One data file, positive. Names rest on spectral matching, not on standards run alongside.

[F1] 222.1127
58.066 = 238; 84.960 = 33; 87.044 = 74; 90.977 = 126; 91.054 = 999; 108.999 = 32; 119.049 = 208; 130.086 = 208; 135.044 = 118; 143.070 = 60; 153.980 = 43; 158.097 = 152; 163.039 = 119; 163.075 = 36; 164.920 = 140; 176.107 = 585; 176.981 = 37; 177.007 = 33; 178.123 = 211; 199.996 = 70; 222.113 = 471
Ion C12H16NO3+, likely [M+H]+ of C12H15NO3; structure open. tR 0.7 min.
Fragment ions: 58.066 C3H8N+; 87.044 C4H7O2+; 91.054 C7H7+; 119.049 C8H7O+; 130.086 C6H12NO2+ (C6H4O lost); 135.044 C8H7O2+ (C4H9NO lost); 143.070 C7H11O3+ (C5H5N lost); 158.097 C11H12N+ (CH2O2 + H2O lost); 163.039 C9H7O3+ (C3H9N lost); 176.107 C11H14NO+ (CH2O2 lost); 178.123 C11H16NO+ (CO2 lost); 222.113 precursor

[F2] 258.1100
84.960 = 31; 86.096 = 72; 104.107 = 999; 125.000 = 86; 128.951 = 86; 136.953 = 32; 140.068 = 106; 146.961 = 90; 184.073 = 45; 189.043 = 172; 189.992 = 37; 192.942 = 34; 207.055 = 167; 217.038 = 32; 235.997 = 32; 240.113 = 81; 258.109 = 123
Ion formula C8H21NO6P+; adduct and structure open. Likely class: Glycerophospholipids. tR 0.7 min.
Fragment ions: 86.096 C5H12N+; 104.107 C5H14NO+; 125.000 C2H6O4P+; 184.073 C5H15NO4P+ (C3H6O2 lost); 258.109 precursor

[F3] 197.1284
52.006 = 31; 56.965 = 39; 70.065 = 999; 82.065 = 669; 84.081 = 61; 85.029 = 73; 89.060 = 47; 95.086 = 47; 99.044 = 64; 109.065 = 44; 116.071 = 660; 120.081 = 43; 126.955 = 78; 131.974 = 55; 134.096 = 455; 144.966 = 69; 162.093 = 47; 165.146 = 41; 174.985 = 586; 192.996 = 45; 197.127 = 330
Ion C10H17N2O2+, likely [M+H]+ of C10H16N2O2; structure open. Likely class: Carboxylic acids and derivatives. tR 0.9 min.
Fragment ions: 70.065 C4H8N+; 82.065 C5H8N+; 84.081 C5H10N+; 85.029 C4H5O2+; 95.086 C7H11+; 99.044 C5H7O2+ (C5H10N2 lost); 109.065 C7H9O+ (C3H8N2O lost); 116.071 C5H10NO2+ (C5H7N lost); 120.081 C8H10N+ (C2H7NO2 lost); 134.096 C9H12N+ (CH5NO2 lost); 197.127 precursor

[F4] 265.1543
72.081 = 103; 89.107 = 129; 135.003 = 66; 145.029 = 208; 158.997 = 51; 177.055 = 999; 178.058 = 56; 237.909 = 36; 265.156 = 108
Feruloylputrescine, C14H20N2O3, [M+H]+, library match (level 2). SMILES COc1cc(C=CC(=O)NCCCCN)ccc1O Stereochemistry is not determined. (Phenylpropanoids and polyketides > Cinnamic acids and derivatives). tR 0.9 min.
Fragment ions: 72.081 C4H10N+ from *CCCCN; 89.107 C4H13N2+ from *NCCCCN; 145.029 C9H5O2+; 177.055 C10H9O3+ feruloyl acylium; 265.156 precursor

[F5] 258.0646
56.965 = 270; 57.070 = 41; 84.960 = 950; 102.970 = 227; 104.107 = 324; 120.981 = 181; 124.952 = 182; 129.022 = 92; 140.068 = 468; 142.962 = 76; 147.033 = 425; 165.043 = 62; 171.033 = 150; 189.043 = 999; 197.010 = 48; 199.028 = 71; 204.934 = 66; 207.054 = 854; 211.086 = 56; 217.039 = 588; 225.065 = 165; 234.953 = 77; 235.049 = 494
Unassigned. tR 1.5 min.

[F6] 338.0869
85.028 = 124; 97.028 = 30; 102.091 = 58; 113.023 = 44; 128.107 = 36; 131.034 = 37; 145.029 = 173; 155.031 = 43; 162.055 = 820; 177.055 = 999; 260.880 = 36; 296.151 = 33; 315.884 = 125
Ion formula probably C15H16NO8+. Likely class: Organooxygen compounds. tR 2.1 min.
Fragment ions: 85.028 C4H5O2+; 113.023 C5H5O3+; 145.029 C9H5O2+; 162.055 C9H8NO2+; 177.055 C10H9O3+

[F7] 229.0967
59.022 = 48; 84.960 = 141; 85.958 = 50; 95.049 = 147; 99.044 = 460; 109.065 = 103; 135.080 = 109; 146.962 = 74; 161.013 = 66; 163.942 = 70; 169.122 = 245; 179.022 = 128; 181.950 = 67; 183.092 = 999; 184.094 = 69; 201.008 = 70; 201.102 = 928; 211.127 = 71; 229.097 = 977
Ion formula C13H13N2O2+; adduct and structure open. tR 2.2 min.
Fragment ions: 95.049 C6H7O+; 99.044 C5H7O2+; 109.065 C7H9O+; 135.080 C9H11O+ (C4H2N2O lost); 183.092 C12H11N2+ (CH2O2 lost); 201.102 C12H13N2O+ (CO lost); 229.097 precursor

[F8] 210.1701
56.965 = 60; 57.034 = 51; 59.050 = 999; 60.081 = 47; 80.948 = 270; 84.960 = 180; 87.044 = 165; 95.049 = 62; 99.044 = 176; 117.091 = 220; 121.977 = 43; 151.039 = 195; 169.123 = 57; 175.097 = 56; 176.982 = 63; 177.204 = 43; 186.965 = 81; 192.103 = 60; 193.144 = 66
Ion C9H24NO4+, likely [M+NH4]+ of C9H20O4; structure open. Likely class: Organooxygen compounds. tR 2.2 min.
Fragment ions: 57.034 C3H5O+; 59.050 C3H7O+; 87.044 C4H7O2+; 95.049 C6H7O+; 99.044 C5H7O2+; 117.091 C6H13O2+ (C3H11NO2 lost); 193.144 C9H21O4+ (NH3 lost)
Ranked candidates for C9H20O4 [M+NH4]+: 2-[2-(2-hydroxypropoxy)propoxy]propan-1-ol, CC(O)COC(C)COC(C)CO, p=0.21; none of these, p=0.79

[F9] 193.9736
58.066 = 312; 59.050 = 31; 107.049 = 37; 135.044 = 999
No annotation. tR 2.3 min.

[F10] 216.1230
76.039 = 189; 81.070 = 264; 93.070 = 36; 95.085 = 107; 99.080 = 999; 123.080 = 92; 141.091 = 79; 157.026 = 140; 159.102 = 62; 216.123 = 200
Ion C10H18NO4+, likely [M+H]+ of C10H17NO4; structure open. tR 2.5 min.
Fragment ions: 76.039 C2H6NO2+; 81.070 C6H9+; 95.085 C7H11+; 99.080 C6H11O+; 123.080 C8H11O+ (C2H7NO3 lost); 141.091 C8H13O2+ (C2H5NO2 lost); 159.102 C8H15O3+ (C2H3NO lost); 216.123 precursor
Ranked candidates for C10H17NO4 [M+H]+: CC1CCCC(CC(=O)NCC(=O)O)O1 (in silico), p=0.15; none of these, p=0.85

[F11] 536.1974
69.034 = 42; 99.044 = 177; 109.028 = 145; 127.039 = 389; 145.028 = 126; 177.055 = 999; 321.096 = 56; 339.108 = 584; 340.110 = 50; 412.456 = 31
Ion C22H34NO14+, likely [M+NH4]+ of C22H30O14; structure open. tR 2.5 min.
Fragment ions: 69.034 C4H5O+; 99.044 C5H7O2+; 109.028 C6H5O2+; 127.039 C6H7O3+; 145.028 C9H5O2+; 177.055 C10H9O3+; 339.108 C16H19O8+
Ranked candidates for C22H30O14 [M+NH4]+: COc1cc(C=CC(=O)OCC2OC(CO)(OC3OC(CO)C(O)C(O)C3O)C(O)C2O)ccc1O, p=0.43; Arillatose B, COc1cc(C=CC(=O)OCC2OC(OC3(CO)OC(CO)C(O)C3O)C(O)C(O)C2O)ccc1O, p=0.12; Sibiricose A5, COc1cc(C=CC(=O)OC2C(O)C(CO)OC2(CO)OC2OC(CO)C(O)C(O)C2O)ccc1O, p=0.11; COc1cc(C=CC(=O)OCC2OC(OC(C(O)CO)C(O)C(O)C=O)C(O)C(O)C2O)ccc1O, p=0.05; none of these, p=0.29

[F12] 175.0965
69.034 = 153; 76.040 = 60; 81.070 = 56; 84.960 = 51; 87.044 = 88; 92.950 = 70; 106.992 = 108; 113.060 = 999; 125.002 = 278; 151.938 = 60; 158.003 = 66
Ion C8H15O4+, likely [M+H]+ of C8H14O4; structure open. tR 2.5 min.
Fragment ions: 69.034 C4H5O+; 81.070 C6H9+ (C2H6O4 lost); 87.044 C4H7O2+ (C4H8O2 lost); 113.060 C6H9O2+ (C2H6O2 lost)
Ranked candidates for C8H14O4 [M+H]+: 2-(2-hydroxyethoxy)ethyl 2-methylprop-2-enoate, C=C(C)C(=O)OCCOCCO, p=0.28; 2-(2-hydroxyethoxy)ethyl (E)-but-2-enoate, CC=CC(=O)OCCOCCO, p=0.05; none of these, p=0.67
